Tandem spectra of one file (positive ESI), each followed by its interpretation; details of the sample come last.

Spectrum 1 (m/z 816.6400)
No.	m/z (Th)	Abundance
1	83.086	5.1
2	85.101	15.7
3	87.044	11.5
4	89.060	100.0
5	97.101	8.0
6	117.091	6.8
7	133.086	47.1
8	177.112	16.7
Likely formula C42H86O13 ([M+NH4]+, ion C42H90NO13+). Class: Organooxygen compounds. (p = 0.97). Retention time: 12.5 min.
Peak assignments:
  177.112 C8H17O4+
  133.086 C6H13O3+
  117.091 C6H13O2+
  97.101 C7H13+
  89.060 C4H9O2+
  87.044 C4H7O2+
  85.101 C6H13+
  83.086 C6H11+
Possible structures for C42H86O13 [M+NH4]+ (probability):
  CCCCCCCCCCCCCCCCCCOCCOCCOCCOCCOCCOCCOCCOCCOCCOCCOCCOCCO: 0.30
  not listed: 0.70

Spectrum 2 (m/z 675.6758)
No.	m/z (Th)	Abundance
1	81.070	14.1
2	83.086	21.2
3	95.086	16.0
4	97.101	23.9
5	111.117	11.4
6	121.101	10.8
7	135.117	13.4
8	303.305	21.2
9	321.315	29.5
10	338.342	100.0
The ion is C44H87N2O2+. (p = 0.99). Retention time: 12.6 min.
Peak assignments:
  338.342 C22H44NO+
  321.315 C22H41O+
  303.305 C22H39+
  135.117 C10H15+
  121.101 C9H13+
  111.117 C8H15+
  97.101 C7H13+
  95.086 C7H11+
  83.086 C6H11+
  81.070 C6H9+

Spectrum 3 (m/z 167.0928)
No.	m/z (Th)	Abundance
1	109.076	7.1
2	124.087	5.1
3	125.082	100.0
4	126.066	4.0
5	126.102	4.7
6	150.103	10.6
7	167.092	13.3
Likely formula C7H10N4O ([M+H]+, ion C7H11N4O+). (p = 0.93). Retention time: 12.9 min.
Peak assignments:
  167.092 C7H11N4O+ precursor
  126.066 C5H8N3O+ (loss of C2H3N)
  125.082 C5H9N4+ (loss of C2H2O)
  124.087 C6H10N3+ (loss of HNCO)
  109.076 C6H9N2+ (loss of CH2N2O)
Possible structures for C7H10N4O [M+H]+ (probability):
  CC(=O)Nc1nc(C)nc(C)n1 (in silico): 0.06
  CC(=O)Nc1nnc(C)c(C)n1 (in silico): 0.05
  N-[6-(methylamino)pyrimidin-4-yl]acetamide, CNc1cc(NC(C)=O)ncn1: 0.04
  not listed: 0.85

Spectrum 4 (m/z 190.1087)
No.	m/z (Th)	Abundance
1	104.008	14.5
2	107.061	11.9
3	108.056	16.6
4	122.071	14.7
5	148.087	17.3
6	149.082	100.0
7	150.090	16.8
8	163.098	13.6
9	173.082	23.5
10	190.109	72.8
The ion is C9H12N5+. (p = 0.99). Retention time: 13.0 min.
Peak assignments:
  190.109 C9H12N5+ precursor
  173.082 C9H9N4+ (loss of NH3)
  163.098 C8H11N4+ (loss of HCN)
  150.090 C7H10N4+•
  149.082 C7H9N4+ (loss of C2H3N)
  148.087 C8H10N3+ (loss of CH2N2)
  122.071 C6H8N3+ (loss of C3H4N2)
  108.056 C5H6N3+ (loss of C4H6N2)
  107.061 C6H7N2+ (loss of C3H5N3)

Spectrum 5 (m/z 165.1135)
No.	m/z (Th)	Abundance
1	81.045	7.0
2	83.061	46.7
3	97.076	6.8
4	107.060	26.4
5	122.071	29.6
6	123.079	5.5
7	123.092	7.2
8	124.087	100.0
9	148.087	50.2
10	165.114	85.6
The ion is C8H13N4+. (p = 1.00). Retention time: 13.0 min.
Peak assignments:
  165.114 C8H13N4+ precursor
  148.087 C8H10N3+ (loss of NH3)
  124.087 C6H10N3+ (loss of C2H3N)
  123.092 C7H11N2+ (loss of CH2N2)
  122.071 C6H8N3+ (loss of C2H5N)
  107.060 C6H7N2+ (loss of C2H6N2)
  97.076 C5H9N2+ (loss of C3H4N2)
  83.061 C4H7N2+ (loss of C4H6N2)
  81.045 C4H5N2+ (loss of C4H8N2)

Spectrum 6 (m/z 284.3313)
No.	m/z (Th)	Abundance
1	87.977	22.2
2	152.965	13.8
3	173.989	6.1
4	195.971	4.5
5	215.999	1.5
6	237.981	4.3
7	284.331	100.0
Unassigned. Retention time: 13.0 min.

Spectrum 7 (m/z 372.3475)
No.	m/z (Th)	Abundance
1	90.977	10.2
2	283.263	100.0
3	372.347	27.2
The ion is C22H46NO3+. (p = 0.97). Retention time: 13.1 min.
Peak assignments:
  372.347 C22H46NO3+ precursor
  283.263 C18H35O2+ (loss of C4H11NO)

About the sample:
Source given for the study: environmental samples
Mass spectrometer: Q Exactive
Preparation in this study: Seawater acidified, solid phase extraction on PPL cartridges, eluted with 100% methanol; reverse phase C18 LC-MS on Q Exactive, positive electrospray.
Extract: solid phase extraction (PPL), methanol
Method: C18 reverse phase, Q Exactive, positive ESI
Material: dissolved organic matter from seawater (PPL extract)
Title: Lab ETNP 2017 and 2018
MassIVE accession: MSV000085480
